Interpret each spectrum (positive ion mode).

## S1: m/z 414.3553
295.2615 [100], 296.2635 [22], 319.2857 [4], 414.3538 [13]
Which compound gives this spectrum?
Ion formula C24H48NO4+; adduct and structure open. (p = 0.93). Retention time: 470 s.
Assigned peaks: 295.2615 C19H35O2+ | 319.2857 C18H39O4+ (loss of C6H9N) | 414.3538 precursor

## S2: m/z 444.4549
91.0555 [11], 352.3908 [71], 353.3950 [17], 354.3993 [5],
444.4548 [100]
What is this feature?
C31H58N+; most likely C31H58N as [M]+. No structure assigned. Likely class: Benzene and substituted derivatives. (p = 0.97). Retention time: 691 s.
Candidates for C31H58N [M]+, with the chance of each: benzyl-docosyl-dimethylazanium, CCCCCCCCCCCCCCCCCCCCCC[N+](C)(C)Cc1ccccc1, p=0.49 | something else, p=0.51
Assigned peaks: 91.0555 C7H7+ | 352.3908 C24H50N+ (loss of C7H8) | 444.4548 precursor

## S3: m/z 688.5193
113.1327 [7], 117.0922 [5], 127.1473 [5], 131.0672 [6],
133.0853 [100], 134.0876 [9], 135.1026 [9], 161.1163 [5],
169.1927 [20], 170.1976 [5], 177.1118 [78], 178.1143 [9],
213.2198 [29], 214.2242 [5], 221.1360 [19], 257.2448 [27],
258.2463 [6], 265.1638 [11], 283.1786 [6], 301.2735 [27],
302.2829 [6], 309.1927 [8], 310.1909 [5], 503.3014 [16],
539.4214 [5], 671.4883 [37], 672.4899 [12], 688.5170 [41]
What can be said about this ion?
C34H74NO12+; most likely C34H70O12 as [M+NH4]+. No structure assigned. Likely class: Organooxygen compounds. (p = 0.84). Retention time: 507 s.
Candidates for C34H70O12 [M+NH4]+, with the chance of each: CCCCCCCCCCCCOCCOCCOCCOCCOCCOCCOCCOCCOCCOCCOCCO, p=0.48 | something else, p=0.52
Assigned peaks: 113.1327 C8H17+ | 117.0922 C6H13O2+ | 127.1473 C9H19+ | 133.0853 C6H13O3+ | 135.1026 C6H15O3+ | 161.1163 C8H17O3+ | 177.1118 C8H17O4+ | 213.2198 C14H29O+ | 221.1360 C10H21O5+ | 257.2448 C16H33O2+ | 265.1638 C12H25O6+ | 301.2735 C18H37O3+ | 302.2829 C21H36N+ | 309.1927 C14H29O7+ | 503.3014 C22H47O12+ | 539.4214 C28H59O9+ | 671.4883 C34H71O12+ (loss of NH3) | 688.5170 precursor

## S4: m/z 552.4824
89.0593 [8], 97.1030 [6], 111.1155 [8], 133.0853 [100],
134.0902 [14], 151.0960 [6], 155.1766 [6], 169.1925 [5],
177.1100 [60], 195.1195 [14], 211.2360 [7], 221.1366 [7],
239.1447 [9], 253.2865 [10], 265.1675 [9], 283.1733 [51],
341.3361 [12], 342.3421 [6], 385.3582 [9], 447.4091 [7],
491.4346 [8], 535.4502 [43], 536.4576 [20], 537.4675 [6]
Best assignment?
Ion formula C30H66NO7+; adduct and structure open. Likely class: Organooxygen compounds. (p = 0.99). Retention time: 673 s.
Assigned peaks: 97.1030 C7H13+ | 111.1155 C8H15+ | 151.0960 C6H15O4+ | 253.2865 C18H37+ | 283.1733 C12H27O7+ | 491.4346 C28H59O6+ (loss of C2H7NO) | 535.4502 C30H63O7+ (loss of NH3) | 536.4576 C29H62NO7+ (loss of CH4)

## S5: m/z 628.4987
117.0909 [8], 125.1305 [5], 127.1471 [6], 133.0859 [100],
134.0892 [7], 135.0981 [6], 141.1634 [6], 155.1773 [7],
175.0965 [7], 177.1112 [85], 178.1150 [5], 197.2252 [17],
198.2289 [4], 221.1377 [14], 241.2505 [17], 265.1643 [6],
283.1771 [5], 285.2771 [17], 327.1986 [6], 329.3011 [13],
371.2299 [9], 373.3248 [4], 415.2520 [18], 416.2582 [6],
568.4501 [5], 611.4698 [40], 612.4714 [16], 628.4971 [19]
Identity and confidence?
C32H70NO10+; most likely C32H66O10 as [M+NH4]+. No structure assigned. (p = 0.99). Retention time: 565 s.
Candidates for C32H66O10 [M+NH4]+, with the chance of each: CCCCCCCCCCCCCCOCCOCCOCCOCCOCCOCCOCCOCCOCCO, p=0.49 | something else, p=0.51
Assigned peaks: 117.0909 C6H13O2+ | 127.1471 C9H19+ | 133.0859 C6H13O3+ | 141.1634 C10H21+ | 175.0965 C8H15O4+ | 177.1112 C8H17O4+ | 197.2252 C14H29+ | 221.1377 C10H21O5+ | 241.2505 C16H33O+ | 265.1643 C12H25O6+ | 283.1771 C12H27O7+ | 285.2771 C18H37O2+ | 329.3011 C20H41O3+ | 371.2299 C16H35O9+ | 415.2520 C18H39O10+ | 611.4698 C32H67O10+ (loss of NH3) | 628.4971 precursor

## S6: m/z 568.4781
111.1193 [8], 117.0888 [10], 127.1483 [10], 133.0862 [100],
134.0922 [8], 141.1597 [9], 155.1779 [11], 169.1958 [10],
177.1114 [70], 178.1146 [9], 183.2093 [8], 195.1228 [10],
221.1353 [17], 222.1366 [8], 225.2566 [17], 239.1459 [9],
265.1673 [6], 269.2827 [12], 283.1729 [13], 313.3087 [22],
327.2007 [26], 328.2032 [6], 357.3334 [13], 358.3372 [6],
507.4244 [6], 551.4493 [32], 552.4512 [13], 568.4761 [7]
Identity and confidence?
C30H66NO8+; most likely C30H62O8 as [M+NH4]+. No structure assigned. (p = 0.99). Retention time: 622 s.
Candidates for C30H62O8 [M+NH4]+, with the chance of each: CCCCCCCCCCCCCCCCOCCOCCOCCOCCOCCOCCOCCO, p=0.48 | something else, p=0.52
Assigned peaks: 127.1483 C9H19+ | 155.1779 C11H23+ | 169.1958 C12H25+ | 183.2093 C13H27+ | 195.1228 C8H19O5+ | 225.2566 C16H33+ | 239.1459 C10H23O6+ | 269.2827 C18H37O+ | 283.1729 C12H27O7+ | 327.2007 C14H31O8+ | 507.4244 C28H59O7+ (loss of C2H7NO) | 551.4493 C30H63O8+ (loss of NH3) | 568.4761 precursor

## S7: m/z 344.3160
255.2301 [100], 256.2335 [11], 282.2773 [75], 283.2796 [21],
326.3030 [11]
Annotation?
Ion formula probably C20H42NO3+. (p = 0.74). Retention time: 447 s.
Assigned peaks: 255.2301 C16H31O2+ (loss of C4H11NO) | 282.2773 C18H36NO+ (loss of C2H6O2) | 326.3030 C20H40NO2+ (loss of H2O)

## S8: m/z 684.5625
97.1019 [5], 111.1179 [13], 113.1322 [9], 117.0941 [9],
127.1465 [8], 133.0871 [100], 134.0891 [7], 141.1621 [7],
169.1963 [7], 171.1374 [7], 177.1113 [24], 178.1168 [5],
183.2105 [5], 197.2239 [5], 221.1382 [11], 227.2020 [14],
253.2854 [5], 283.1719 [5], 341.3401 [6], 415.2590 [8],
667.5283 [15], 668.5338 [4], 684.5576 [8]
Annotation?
C36H78NO10+; most likely C36H74O10 as [M+NH4]+. No structure assigned. (p = 0.97). Retention time: 669 s.
Candidates for C36H74O10 [M+NH4]+, with the chance of each: CCCCCCCCCCCCCCCCCCOCCOCCOCCOCCOCCOCCOCCOCCOCCO, p=0.50 | something else, p=0.50
Assigned peaks: 97.1019 C7H13+ | 111.1179 C8H15+ | 113.1322 C8H17+ | 127.1465 C9H19+ | 141.1621 C10H21+ | 169.1963 C12H25+ | 171.1374 C10H19O2+ | 183.2105 C13H27+ | 197.2239 C14H29+ | 227.2020 C14H27O2+ | 341.3401 C22H45O2+ | 667.5283 C36H75O10+ (loss of NH3) | 684.5576 precursor

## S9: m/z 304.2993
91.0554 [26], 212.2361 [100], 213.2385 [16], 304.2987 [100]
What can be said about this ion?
[M]+ of C21H38N: Benzododecinium, CCCCCCCCCCCC[N+](C)(C)Cc1ccccc1, or an isomer much like it. Likely class: Benzene and substituted derivatives. (p = 0.97). Retention time: 450 s.
Candidates for C21H38N [M]+, with the chance of each: Benzododecinium, CCCCCCCCCCCC[N+](C)(C)Cc1ccccc1, p=0.97 | something else, p=0.03
Assigned peaks: 91.0554 C7H7+ | 212.2361 C14H30N+ (loss of C7H8) | 304.2987 precursor

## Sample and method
Study organism: Homo sapiens
Acquired on: maXis
Preparation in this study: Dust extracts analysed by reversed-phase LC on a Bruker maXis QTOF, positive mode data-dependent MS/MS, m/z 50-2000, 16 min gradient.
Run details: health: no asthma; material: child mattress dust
Project: Mattress Dust
Keywords: asthma
